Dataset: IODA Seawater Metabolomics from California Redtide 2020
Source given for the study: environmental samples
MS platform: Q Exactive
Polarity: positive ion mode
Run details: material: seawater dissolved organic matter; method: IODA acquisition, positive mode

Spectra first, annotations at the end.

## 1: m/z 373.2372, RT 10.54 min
105.070,1000 C8H9+
373.237,950 precursor
81.070,938 C6H9+
79.055,840 C6H7+
93.070,826 C7H9+
131.086,808 C10H11+
133.101,755
109.065,736 C7H9O+
151.112,698 C10H15O+
107.086,684 C8H11+
119.086,676 C9H11+
117.070,630 C9H9+
95.086,599 C7H11+
91.055,596 C7H7+
171.117,514 C13H15+
107.049,513 C7H7O+
157.101,509 C12H13+
121.101,492
199.111,451 C14H15O+
143.086,429 C11H11+
133.065,424 C9H9O+
145.101,422
147.080,421
129.070,416 C10H9+
95.050,403 C6H7O+
109.102,400 C8H13+
135.081,396 C9H11O+
147.117,395 C11H15+
## 2: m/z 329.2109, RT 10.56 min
297.185,1000 C20H25O2+
149.096,680 C10H13O+
213.127,649 C15H17O+
131.086,552 C10H11+
329.211,525 precursor
143.086,488 C11H11+
105.070,482 C8H9+
93.070,422 C7H9+
79.055,420 C6H7+
107.086,406 C8H11+
91.055,405 C7H7+
145.101,386
119.086,384 C9H11+
81.070,380 C6H9+
117.070,363 C9H9+
129.070,333 C10H9+
157.101,318 C12H13+
161.096,300 C11H13O+
121.101,298
279.174,296 C20H23O+
169.101,293 C13H13+
95.086,285 C7H11+
173.096,283 C12H13O+
155.086,278 C12H11+
195.117,277 C15H15+
133.101,263
171.117,262 C13H15+
201.127,255 C14H17O+
## 3: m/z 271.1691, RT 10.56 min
271.170,1000 precursor
133.101,639
211.148,259 C16H19+
213.127,221 C15H17O+
151.075,213 C9H11O2+
95.086,188 C7H11+
169.101,183 C13H13+
119.086,171 C9H11+
171.117,157 C13H15+
253.159,156 C18H21O+
143.086,151 C11H11+
157.101,148 C12H13+
105.070,146 C8H9+
131.086,139 C10H11+
117.070,138 C9H9+
81.071,137 C6H9+
129.070,130 C10H9+
145.101,128
91.055,126 C7H7+
155.086,124 C12H11+
93.070,123 C7H9+
109.065,122 C7H9O+
225.164,121 C17H21+
109.102,114 C8H13+
79.055,107 C6H7+
121.101,106
107.086,105 C8H11+
149.060,105 C9H9O2+
## 4: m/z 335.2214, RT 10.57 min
261.185,1000 C17H25O2+
317.211,487 C20H29O3+
163.075,372 C10H11O2+
135.117,123 C10H15+
175.112,102 C12H15O+
335.221,87 precursor
107.086,87 C8H11+
149.096,76 C10H13O+
93.070,73 C7H9+
289.216,62 C19H29O2+
217.143,60 C11H21O4+
95.086,53 C7H11+
153.127,53 C10H17O+
81.071,52 C6H9+
137.096,52 C9H13O+
317.247,49
111.081,47 C7H11O+
109.065,45 C7H9O+
135.081,45 C9H11O+
109.102,44 C8H13+
133.101,44
97.065,43 C6H9O+
121.102,43
275.201,38
119.086,38
191.107,37
79.055,37
105.070,33
## 5: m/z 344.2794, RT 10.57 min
76.040,1000 C2H6NO2+
326.269,285 C19H36NO3+
81.070,210 C6H9+
295.227,198 C18H31O3+
121.101,191
95.086,184 C7H11+
135.117,155 C10H15+
97.102,141 C7H13+
83.086,134 C6H11+
93.070,108 C7H9+
107.086,108 C8H11+
277.216,107 C18H29O2+
109.101,95 C8H13+
233.226,82 C17H29+
149.133,79 C11H17+
79.055,79 C6H7+
91.055,73 C7H7+
97.065,67 C6H9O+
89.060,60
111.117,59 C8H15+
284.173,59
251.237,57 C17H31O+
216.147,57
109.065,51 C7H9O+
105.070,50 C8H9+
123.117,46 C9H15+
149.096,45 C10H13O+
163.148,45 C12H19+
## 6: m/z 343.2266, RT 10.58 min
215.143,1000 C15H19O+
149.096,981 C10H13O+
283.169,680 C19H23O2+
343.226,678 precursor
149.060,565 C9H9O2+
93.070,479 C7H9+
109.065,457 C7H9O+
91.055,456 C7H7+
105.070,451 C8H9+
119.086,421 C9H11+
81.070,414 C6H9+
163.075,412 C10H11O2+
131.086,409 C10H11+
121.101,397
79.055,377 C6H7+
107.050,375 C7H7O+
325.215,366
117.070,354 C9H9+
135.081,326 C9H11O+
95.050,303 C6H7O+
143.086,302 C11H11+
107.086,298 C8H11+
157.101,295 C12H13+
129.070,294 C10H9+
145.101,290
161.060,285 C10H9O2+
95.086,280 C7H11+
311.164,275
## 7: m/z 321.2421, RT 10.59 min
303.232,1000 C20H31O2+
275.237,255 C19H31O+
163.112,142 C11H15O+
321.243,133 precursor
135.117,133 C10H15+
151.112,117 C10H15O+
109.102,116 C8H13+
147.117,99 C11H15+
133.101,92
121.101,89
81.071,88 C6H9+
107.086,85 C8H11+
95.086,77 C7H11+
149.096,69 C10H13O+
119.086,65 C9H11+
93.070,62 C7H9+
105.070,55 C8H9+
137.096,54 C9H13O+
145.101,51
175.148,47 C13H19+
159.117,44 C12H15+
91.055,44 C7H7+
131.086,43 C10H11+
109.065,42 C7H9O+
123.081,42 C8H11O+
161.133,41 C12H17+
123.117,39
173.133,39
## 8: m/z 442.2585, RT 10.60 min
135.081,1000 C9H11O+
384.217,897 C23H30NO4+
91.055,721 C7H7+
366.206,427 C23H28NO3+
161.096,423 C11H13O+
147.080,376
169.101,353 C13H13+
120.081,305 C8H10N+
107.086,301 C8H11+
133.101,277
117.070,273 C9H9+
291.174,268 C21H23O+
344.186,263 C20H26NO4+
131.086,257 C10H11+
105.070,241 C8H9+
141.070,230 C11H9+
251.143,221 C18H19O+
143.086,219 C11H11+
129.070,211 C10H9+
119.086,211 C9H11+
95.086,210 C7H11+
93.070,205 C7H9+
175.112,204 C12H15O+
145.101,194
178.086,193 C10H12NO2+
157.101,184 C12H13+
159.081,180 C11H11O+
121.065,177 C8H9O+

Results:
1 (373.2372): Ion C23H33O4+, likely [M+H]+ of C23H32O4; structure open. (p = 0.79).
Chance of each structure for C23H32O4 [M+H]+: Prorenoate, CC12CCC(=O)C=C1C1CC1C1C2CCC2(C)C1CCC2(O)CCC(=O)O, p=0.16 | CCC=CCC(O)C=CC=CCC=CC=CC(C=O)CC=CCCOC=O, p=0.06 | not listed, p=0.78
2 (329.2109): Composition C21H29O3+; not identified further.
3 (271.1691): Composition C18H23O2+; not identified further.
4 (335.2214): Composition C20H31O4+; not identified further. (p = 1.00)
5 (344.2794): Composition C19H38NO4+; not identified further.
6 (343.2266): Composition C22H31O3+; not identified further.
7 (321.2421): Ion C20H33O3+, likely [M+H]+ of C20H32O3; structure open.
Chance of each structure for C20H32O3 [M+H]+: 12,15-Epoxy-13,14-dimethyloctadeca-12,14,16-trienoic acid, CC=Cc1oc(CCCCCCCCCCC(=O)O)c(C)c1C, p=0.35 | 6-Oxocativic acid, CC1=CC(=O)C2C(C)(C)CCCC2(C)C1CCC(C)CC(=O)O, p=0.06 | not listed, p=0.59
8 (442.2585): Ion formula probably C26H36NO5+. (p = 0.82)
